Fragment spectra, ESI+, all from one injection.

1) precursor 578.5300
(81.070 17) (C6H9+)
(83.086 17) (C6H11+)
(85.101 100) (C6H13+)
(95.086 19) (C7H11+)
(97.101 24) (C7H13+)
(99.117 14) (C7H15+)
(109.101 11) (C8H13+)
(111.117 13) (C8H15+)
(113.132 9) (C8H17+)
(117.091 36) (C6H13O2+)
(307.224 16)
(311.330 11) (C21H43O+)
(369.374 10)
(447.347 15)
Result: C33H72NO6+; most likely C33H68O6 as [M+NH4]+. No structure assigned. (p = 0.95). Eluted at 9.9 min.
Candidates for C33H68O6 [M+NH4]+, with the chance of each: 19% CCCCCCCCCCCCCCCCCCOCC(C)OCC(C)OCC(C)OCC(C)OCC(C)O; 11% CCCCCCCCCCCCCCCCCCOC(C)COC(C)COC(C)COC(C)COC(C)CO; 3% CC(C)CCCCCCCCCCCCCCCOCC(C)OCC(C)OCC(C)OCC(C)OCC(C)O (in silico); 67% none of these

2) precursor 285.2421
(81.070 14) (C6H9+)
(83.086 6) (C6H11+)
(85.101 20) (C6H13+)
(89.060 5)
(95.086 26) (C7H11+)
(97.101 7) (C7H13+)
(103.075 4) (C5H11O2+)
(109.101 15) (C8H13+)
(111.117 6) (C8H15+)
(123.117 7)
(137.134 3)
(211.206 9) (C14H27O+ (C3H6O2 lost))
(229.216 9) (C14H29O2+ (C3H4O lost))
(285.242 100) (precursor)
Result: The ion is C17H33O3+. Possibly formed in the source. (p = 1.00). Eluted at 9.9 min.

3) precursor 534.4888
(81.070 92) (C6H9+)
(83.086 41) (C6H11+)
(93.070 51) (C7H9+)
(95.086 91) (C7H11+)
(107.085 42) (C8H11+)
(109.101 67) (C8H13+)
(121.101 51)
(123.117 36)
(133.101 53) (C10H13+)
(135.117 46) (C10H15+)
(147.117 36) (C11H15+)
(254.248 74) (C16H32NO+)
(264.268 94) (C18H34N+)
(280.263 100) (C18H34NO+)
Result: Lipid: Cer 18:1;O2/16:2 (C34H63NO3, [M+H]+). Eluted at 9.9 min.

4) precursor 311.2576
(81.070 38) (C6H9+)
(83.086 50) (C6H11+)
(93.070 22) (C7H9+)
(95.086 40) (C7H11+)
(97.101 36) (C7H13+)
(107.086 17) (C8H11+)
(109.101 20) (C8H13+)
(111.080 19) (C7H11O+)
(121.101 42)
(123.117 14)
(135.044 20)
(135.117 32) (C10H15+)
(161.096 17) (C11H13O+)
(311.258 100) (precursor)
Result: The ion is C19H35O3+. (p = 0.98). Eluted at 10.0 min.

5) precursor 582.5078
(81.070 39) (C6H9+)
(83.086 27) (C6H11+)
(95.086 40) (C7H11+)
(97.101 21) (C7H13+)
(109.101 21) (C8H13+)
(121.101 34)
(123.117 14)
(135.117 26) (C10H15+)
(285.242 48) (C17H33O3+)
(311.257 100) (C19H35O3+)
(312.261 24)
(337.273 26) (C21H37O3+)
(547.472 72) (C35H63O4+ (H2O + NH3 lost))
(548.475 36)
Result: Fragments are those of a diacylglycerol. Mass fits DG 32:2, C35H64O5, as [M+NH4]+. Eluted at 9.9 min.

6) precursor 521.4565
(81.070 41) (C6H9+)
(83.086 26) (C6H11+)
(85.101 19) (C6H13+)
(93.070 12) (C7H9+)
(95.086 46) (C7H11+)
(97.101 23) (C7H13+)
(109.101 29) (C8H13+)
(111.080 13) (C7H11O+)
(111.117 11) (C8H15+)
(121.101 35)
(123.117 18)
(135.117 25) (C10H15+)
(285.242 25) (C17H33O3+)
(521.457 100) (precursor)
Result: The ion is C33H61O4+. Likely class: Glycerolipids. (p = 1.00). Eluted at 9.8 min.

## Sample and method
Listed for the study as a whole: Homo sapiens, Propionibacterium acnes
Instrument: Q Exactive
Study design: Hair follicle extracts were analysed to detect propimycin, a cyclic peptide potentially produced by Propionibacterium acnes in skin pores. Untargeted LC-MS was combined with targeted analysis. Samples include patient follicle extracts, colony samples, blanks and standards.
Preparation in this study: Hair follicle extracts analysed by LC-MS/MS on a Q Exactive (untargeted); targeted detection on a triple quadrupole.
Dataset: hair follicles propimycin detection
Repository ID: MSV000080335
